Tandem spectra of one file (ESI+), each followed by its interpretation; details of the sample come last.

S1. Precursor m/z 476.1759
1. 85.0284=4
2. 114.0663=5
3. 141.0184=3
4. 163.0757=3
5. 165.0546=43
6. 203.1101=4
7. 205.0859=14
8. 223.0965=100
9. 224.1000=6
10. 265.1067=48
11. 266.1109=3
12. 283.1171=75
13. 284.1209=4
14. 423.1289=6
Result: Peaks explained: 283.1171 C14H19O6+, 265.1067 C14H17O5+, 223.0965 C12H15O4+, 165.0546 C9H9O3+. Likely formula C20H26O12 ([M+NH4]+, ion C20H30NO12+). Estimated probability 0.99. Retention time: 195 s.

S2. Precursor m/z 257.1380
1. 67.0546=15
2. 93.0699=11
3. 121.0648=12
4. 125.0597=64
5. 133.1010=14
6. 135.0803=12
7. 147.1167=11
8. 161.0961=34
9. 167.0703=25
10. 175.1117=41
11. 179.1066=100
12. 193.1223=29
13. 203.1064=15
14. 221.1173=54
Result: Assigned ions: 179.1066 C11H15O2+, 125.0597 C7H9O2+. Composition C13H21O5+; not identified further. Estimated probability 0.99. Retention time: 201 s.

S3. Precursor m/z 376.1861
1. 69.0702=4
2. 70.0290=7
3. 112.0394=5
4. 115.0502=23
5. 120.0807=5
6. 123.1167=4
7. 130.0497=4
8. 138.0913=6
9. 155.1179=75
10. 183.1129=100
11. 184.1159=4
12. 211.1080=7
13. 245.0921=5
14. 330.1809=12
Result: Fragments: 183.1129 C9H15N2O2+, 155.1179 C8H15N2O+. Composition C19H26N3O5+; not identified further. Estimated probability 0.99. Retention time: 202 s.

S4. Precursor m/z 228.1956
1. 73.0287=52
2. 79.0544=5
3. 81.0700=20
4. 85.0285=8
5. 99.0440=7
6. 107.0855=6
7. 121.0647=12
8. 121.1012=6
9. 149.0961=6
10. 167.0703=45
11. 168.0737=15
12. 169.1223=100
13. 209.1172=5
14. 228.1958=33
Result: Fragment formulas: 169.1223 C10H17O2+, 73.0287 C3H5O2+. Likely formula C13H26NO2 ([M]+, ion C13H26NO2+). Likely class: Organonitrogen compounds. Estimated probability 0.92. Retention time: 203 s.

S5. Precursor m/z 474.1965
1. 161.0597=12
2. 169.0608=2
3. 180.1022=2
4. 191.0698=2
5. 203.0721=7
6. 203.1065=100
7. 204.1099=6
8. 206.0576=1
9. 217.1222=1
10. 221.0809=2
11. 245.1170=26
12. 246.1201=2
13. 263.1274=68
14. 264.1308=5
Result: Main product ions: 263.1274 C15H19O4+, 245.1170 C15H17O3+, 203.1065 C13H15O2+, 161.0597 C10H9O2+. Likely formula C21H28O11 ([M+NH4]+, ion C21H32NO11+). Estimated probability 0.97. Retention time: 203 s.

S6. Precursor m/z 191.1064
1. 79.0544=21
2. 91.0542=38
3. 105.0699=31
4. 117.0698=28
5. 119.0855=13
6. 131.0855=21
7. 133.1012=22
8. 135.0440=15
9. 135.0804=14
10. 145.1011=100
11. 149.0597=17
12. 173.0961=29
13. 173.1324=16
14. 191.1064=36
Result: The precursor loses H2O (water) to 173.0961. C12H14O2, [M+H]+: CCC=Cc1oc(O)c2c1CCC=C2 or an isomer (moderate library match). Retention time: 204 s.

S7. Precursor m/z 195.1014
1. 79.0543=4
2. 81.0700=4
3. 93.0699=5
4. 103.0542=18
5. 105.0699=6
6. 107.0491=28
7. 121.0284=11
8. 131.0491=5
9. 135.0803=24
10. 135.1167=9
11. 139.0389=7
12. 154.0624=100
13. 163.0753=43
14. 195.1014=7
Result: Fragments: 163.0753 C10H11O2+, 139.0389 C7H7O3+, 135.0803 C9H11O+, 107.0491 C7H7O+, 105.0699 C8H9+, 103.0542 C8H7+. 4-Allyl-2,6-dimethoxyphenol, C11H14O3, [M+H]+, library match (level 2). SMILES C=CCc1cc(OC)c(O)c(OC)c1. Compound class: Benzenoids > Phenols. Retention time: 205 s.

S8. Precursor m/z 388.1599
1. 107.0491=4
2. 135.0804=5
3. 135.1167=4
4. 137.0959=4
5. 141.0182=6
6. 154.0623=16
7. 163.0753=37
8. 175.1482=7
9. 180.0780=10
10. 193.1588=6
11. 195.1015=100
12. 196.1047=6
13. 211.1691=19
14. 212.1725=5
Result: Main product ions: 211.1691 C13H23O2+, 195.1015 C11H15O3+, 175.1482 C13H19+, 163.0753 C10H11O2+. Likely formula C17H22O9 ([M+NH4]+, ion C17H26NO9+). Likely class: Organooxygen compounds. Estimated probability 0.99. Retention time: 207 s.

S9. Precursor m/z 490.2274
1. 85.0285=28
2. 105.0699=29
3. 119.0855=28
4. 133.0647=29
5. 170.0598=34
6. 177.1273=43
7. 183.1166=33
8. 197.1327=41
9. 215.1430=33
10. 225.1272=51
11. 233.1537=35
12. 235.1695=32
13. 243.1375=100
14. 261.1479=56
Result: Tentative composition C22H36NO11+. Estimated probability 0.80. Retention time: 207 s.

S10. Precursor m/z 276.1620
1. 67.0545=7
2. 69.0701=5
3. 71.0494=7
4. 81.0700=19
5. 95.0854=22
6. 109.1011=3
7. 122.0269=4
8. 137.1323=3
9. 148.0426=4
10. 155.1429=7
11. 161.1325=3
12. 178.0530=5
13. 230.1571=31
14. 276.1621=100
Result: Fragments: 230.1571 C12H24NOS+, 95.0854 C7H11+. Ion C13H26NO3S+; neutral C13H25NO3S, RDBE 2; structure open. Retention time: 208 s.

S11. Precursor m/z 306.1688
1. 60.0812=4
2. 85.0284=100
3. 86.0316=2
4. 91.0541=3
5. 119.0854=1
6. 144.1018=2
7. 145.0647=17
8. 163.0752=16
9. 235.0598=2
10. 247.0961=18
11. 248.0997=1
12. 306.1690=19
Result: Assigned ions: 247.0961 C14H15O4+, 163.0752 C10H11O2+, 145.0647 C10H9O+, 85.0284 C4H5O2+. Composition C17H24NO4+; not identified further. Estimated probability 1.00. Retention time: 210 s.

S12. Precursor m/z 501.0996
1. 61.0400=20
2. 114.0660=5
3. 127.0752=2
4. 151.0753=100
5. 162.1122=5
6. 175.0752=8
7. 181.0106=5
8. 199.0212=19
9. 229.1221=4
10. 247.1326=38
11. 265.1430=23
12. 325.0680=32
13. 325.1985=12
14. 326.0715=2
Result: Likely formula C22H22O12 ([M+Na]+, ion C22H22NaO12+). Estimated probability 0.90. Retention time: 212 s.
Possible structures for C22H22O12 [M+Na]+ (probability): Hesperetin 3'-O-glucuronide, COc1ccc(C2CC(=O)c3c(O)cc(O)cc3O2)cc1OC1OC(C(=O)O)C(O)C(O)C1O, p=10% | Hesperetin 7-O-glucuronide, COc1ccc(C2CC(=O)c3c(O)cc(OC4OC(C(=O)O)C(O)C(O)C4O)cc3O2)cc1O, p=5% | not listed, p=85%

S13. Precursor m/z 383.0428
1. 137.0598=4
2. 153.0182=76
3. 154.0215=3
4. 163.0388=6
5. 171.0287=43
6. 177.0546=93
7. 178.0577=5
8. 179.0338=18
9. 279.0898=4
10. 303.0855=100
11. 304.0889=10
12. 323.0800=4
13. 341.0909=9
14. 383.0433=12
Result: Peaks explained: 303.0855 C16H15O6+, 177.0546 C10H9O3+. Likely formula C16H14O9S ([M+H]+, ion C16H15O9S+). Estimated probability 0.99. Retention time: 216 s.
Possible structures for C16H14O9S [M+H]+ (probability): hesperetin 3'-O-sulfate, COc1ccc(C2CC(=O)c3c(O)cc(O)cc3O2)cc1OS(=O)(=O)O, p=8% | Hesperetin 5-sulfate, COc1ccc(C2CC(=O)c3c(cc(O)cc3OS(=O)(=O)O)O2)cc1O, p=3% | COc1ccc(C=CC(=O)c2c(O)cc(O)cc2O)cc1OS(=O)(=O)O, p=3% | not listed, p=86%

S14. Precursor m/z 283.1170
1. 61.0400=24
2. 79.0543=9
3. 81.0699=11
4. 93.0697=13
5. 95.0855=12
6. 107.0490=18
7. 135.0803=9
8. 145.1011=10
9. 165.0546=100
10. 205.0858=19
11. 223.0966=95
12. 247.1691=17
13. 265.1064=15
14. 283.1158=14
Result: Assigned ions: 223.0966 C12H15O4+, 205.0858 C12H13O3+, 165.0546 C9H9O3+. Likely formula C14H18O6 ([M+H]+, ion C14H19O6+). Estimated probability 0.80. Retention time: 220 s.
Possible structures for C14H18O6 [M+H]+ (probability): 3-carboxy-4-methyl-5-(4-oxopentyl)-2-furanpropanoic acid, CC(=O)CCCc1oc(CCC(=O)O)c(C(=O)O)c1C, p=11% | not listed, p=89%

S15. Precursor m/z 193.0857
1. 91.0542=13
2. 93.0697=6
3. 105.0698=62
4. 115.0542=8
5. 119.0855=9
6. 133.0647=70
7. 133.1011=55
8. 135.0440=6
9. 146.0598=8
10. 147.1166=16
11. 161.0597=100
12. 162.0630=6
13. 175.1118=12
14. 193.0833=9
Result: Peaks explained: 161.0597 C10H9O2+, 133.0647 C9H9O+. Composition C11H13O3+; not identified further. Estimated probability 1.00. Retention time: 222 s.

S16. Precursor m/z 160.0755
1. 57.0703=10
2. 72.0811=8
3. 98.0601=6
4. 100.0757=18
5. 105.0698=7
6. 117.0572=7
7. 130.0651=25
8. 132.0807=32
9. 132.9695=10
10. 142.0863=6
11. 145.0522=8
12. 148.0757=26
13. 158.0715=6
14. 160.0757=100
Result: Peaks explained: 132.0807 C9H10N+, 130.0651 C9H8N+, 105.0698 C8H9+. Composition C10H10NO+; not identified further. Estimated probability 1.00. Retention time: 223 s.

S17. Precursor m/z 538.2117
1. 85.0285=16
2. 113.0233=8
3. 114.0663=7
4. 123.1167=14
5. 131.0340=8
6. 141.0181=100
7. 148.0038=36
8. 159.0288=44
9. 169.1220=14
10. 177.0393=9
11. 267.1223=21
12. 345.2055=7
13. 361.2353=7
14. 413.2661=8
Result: Peaks explained: 267.1223 C14H19O5+, 169.1220 C10H17O2+, 159.0288 C6H7O5+, 141.0181 C6H5O4+, 123.1167 C9H15+, 85.0285 C4H5O2+. Composition C22H36NO14+; not identified further. Estimated probability 1.00. Retention time: 227 s.

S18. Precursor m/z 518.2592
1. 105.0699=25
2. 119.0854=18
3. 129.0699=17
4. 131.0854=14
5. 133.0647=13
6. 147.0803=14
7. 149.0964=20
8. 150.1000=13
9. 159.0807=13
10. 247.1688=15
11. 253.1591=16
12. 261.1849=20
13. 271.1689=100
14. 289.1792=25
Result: Main product ions: 289.1792 C18H25O3+, 271.1689 C18H23O2+, 105.0699 C8H9+. Likely formula C24H36O11 ([M+NH4]+, ion C24H40NO11+). Estimated probability 0.97. Retention time: 237 s.

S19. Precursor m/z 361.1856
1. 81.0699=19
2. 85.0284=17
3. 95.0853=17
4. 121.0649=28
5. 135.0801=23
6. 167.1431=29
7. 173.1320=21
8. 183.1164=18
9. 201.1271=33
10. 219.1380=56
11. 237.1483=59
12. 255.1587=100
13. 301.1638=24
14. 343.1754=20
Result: Main product ions: 255.1587 C14H23O4+, 237.1483 C14H21O3+, 219.1380 C14H19O2+, 201.1271 C14H17O+. Composition C17H29O8+; not identified further. Estimated probability 0.94. Retention time: 238 s.

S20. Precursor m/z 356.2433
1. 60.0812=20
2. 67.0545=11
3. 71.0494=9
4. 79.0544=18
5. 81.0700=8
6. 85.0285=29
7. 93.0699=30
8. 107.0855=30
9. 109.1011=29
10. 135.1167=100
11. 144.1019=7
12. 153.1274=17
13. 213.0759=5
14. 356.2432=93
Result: Fragments: 135.1167 C10H15+, 107.0855 C8H11+, 93.0699 C7H9+, 85.0285 C4H5O2+. Likely formula C19H33NO5 ([M+H]+, ion C19H34NO5+). Estimated probability 0.95. Retention time: 240 s.

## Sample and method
Organism: Homo sapiens
Mass spectrometer: Q Exactive
Clinical group: type 1 diabetes, overweight
Material: urine
Method: C18 RP-UHPLC, positive mode, Q Exactive
Data set: IIN - Seed Urine Data
